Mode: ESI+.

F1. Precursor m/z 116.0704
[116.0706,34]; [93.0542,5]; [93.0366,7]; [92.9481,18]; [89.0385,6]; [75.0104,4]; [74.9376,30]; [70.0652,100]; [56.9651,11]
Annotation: The ion is C5H10NO2+. Likely class: Carboxylic acids and derivatives. Possibly formed in the source. Elutes at 532 s.
Peak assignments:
m/z 70.0652 C4H8N+
m/z 116.0706 C5H10NO2+ (precursor)

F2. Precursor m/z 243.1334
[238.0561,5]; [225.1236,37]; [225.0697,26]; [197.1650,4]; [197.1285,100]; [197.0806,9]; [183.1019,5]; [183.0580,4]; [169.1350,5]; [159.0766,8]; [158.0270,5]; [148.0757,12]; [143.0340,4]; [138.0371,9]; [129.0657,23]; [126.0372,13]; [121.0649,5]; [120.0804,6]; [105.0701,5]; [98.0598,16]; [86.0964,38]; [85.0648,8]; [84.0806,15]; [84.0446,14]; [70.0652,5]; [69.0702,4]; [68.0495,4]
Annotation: Ion C11H19N2O4+, likely [M+H]+ of C11H18N2O4; structure open. Elutes at 532 s.
Peak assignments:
m/z 68.0495 C4H6N+
m/z 69.0702 C5H9+
m/z 70.0652 C4H8N+
m/z 84.0446 C4H6NO+
m/z 84.0806 C5H10N+
m/z 85.0648 C5H9O+
m/z 86.0964 C5H12N+
m/z 98.0598 C5H8NO+
m/z 105.0701 C8H9+
m/z 120.0804 C8H10N+
m/z 121.0649 C8H9O+
m/z 129.0657 C5H9N2O2+
m/z 143.0340 C6H7O4+
m/z 148.0757 C9H10NO+
m/z 159.0766 C6H11N2O3+
m/z 183.1019 C10H15O3+
m/z 197.0806 C10H13O4+
m/z 197.1285 C10H17N2O2+
m/z 225.1236 C11H17N2O3+
Ranked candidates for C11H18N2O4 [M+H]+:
CC(C)CC1NC(=O)C(CCC(=O)O)NC1=O: 7%
PyroglutamylIsoleucine, CCC(C)C(NC(=O)C1CCC(=O)N1)C(=O)O: 6%
3-(5-butan-2-yl-3,6-dioxopiperazin-2-yl)propanoic acid, CCC(C)C1NC(=O)C(CCC(=O)O)NC1=O: 5%
Pyroglutamylleucine, CC(C)CC(NC(=O)C1CCC(=O)N1)C(=O)O: 4%
other: 78%

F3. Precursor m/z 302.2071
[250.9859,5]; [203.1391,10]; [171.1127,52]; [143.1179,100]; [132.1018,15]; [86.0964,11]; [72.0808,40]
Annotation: Ion C14H28N3O4+, likely [M+H]+ of C14H27N3O4; structure open. Elutes at 534 s.
Peak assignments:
m/z 72.0808 C4H10N+
m/z 86.0964 C5H12N+
m/z 132.1018 C6H14NO2+
m/z 143.1179 C7H15N2O+
m/z 171.1127 C8H15N2O2+
m/z 203.1391 C9H19N2O3+
Ranked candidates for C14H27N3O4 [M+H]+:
Ala-Val-Ile, CCC(C)C(NC(=O)C(NC(=O)C(C)N)C(C)C)C(=O)O: 17%
Ala-Val-Leu, CC(C)CC(NC(=O)C(NC(=O)C(C)N)C(C)C)C(=O)O: 12%
other: 71%

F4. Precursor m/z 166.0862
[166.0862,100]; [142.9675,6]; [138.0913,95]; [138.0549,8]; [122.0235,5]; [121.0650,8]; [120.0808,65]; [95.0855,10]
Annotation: The ion is C9H12NO2+. Elutes at 536 s.
Peak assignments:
m/z 95.0855 C7H11+
m/z 120.0808 C8H10N+
m/z 121.0650 C8H9O+
m/z 122.0235 C6H4NO2+
m/z 138.0549 C7H8NO2+
m/z 138.0913 C8H12NO+
m/z 166.0862 C9H12NO2+ (precursor)

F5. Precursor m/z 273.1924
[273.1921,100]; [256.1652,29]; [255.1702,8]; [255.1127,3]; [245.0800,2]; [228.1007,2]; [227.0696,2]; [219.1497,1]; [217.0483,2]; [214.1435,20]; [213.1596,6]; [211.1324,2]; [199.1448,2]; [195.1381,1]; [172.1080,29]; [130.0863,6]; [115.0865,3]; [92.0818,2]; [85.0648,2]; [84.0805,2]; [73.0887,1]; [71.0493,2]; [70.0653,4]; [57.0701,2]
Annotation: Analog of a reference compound (CCCCC(=O)NCCCCN=C(N)N); mass difference +58.0055, +C2H2O2. So [M+H]+ of C12H24N4O3. Treat the relationship as a lead only. Elutes at 540 s.
Peak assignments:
m/z 57.0701 C4H9+
m/z 85.0648 C5H9O+
m/z 115.0865 C5H11N2O+
m/z 130.0863 C6H12NO2+
m/z 172.1080 C7H14N3O2+
m/z 213.1596 C11H21N2O2+
m/z 214.1435 C11H20NO3+
m/z 256.1652 C12H22N3O3+
m/z 273.1921 C12H25N4O3+ (precursor)

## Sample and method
Source: Homo sapiens
Sample: treatment: omnivore diet; method: LC-MS/MS positive, data-dependent MS2 setting IE1; material: stool; extract: lyophilized
Study: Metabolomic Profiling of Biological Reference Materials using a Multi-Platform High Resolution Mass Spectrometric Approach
Tags: Metabolomics, Biofluid
Repository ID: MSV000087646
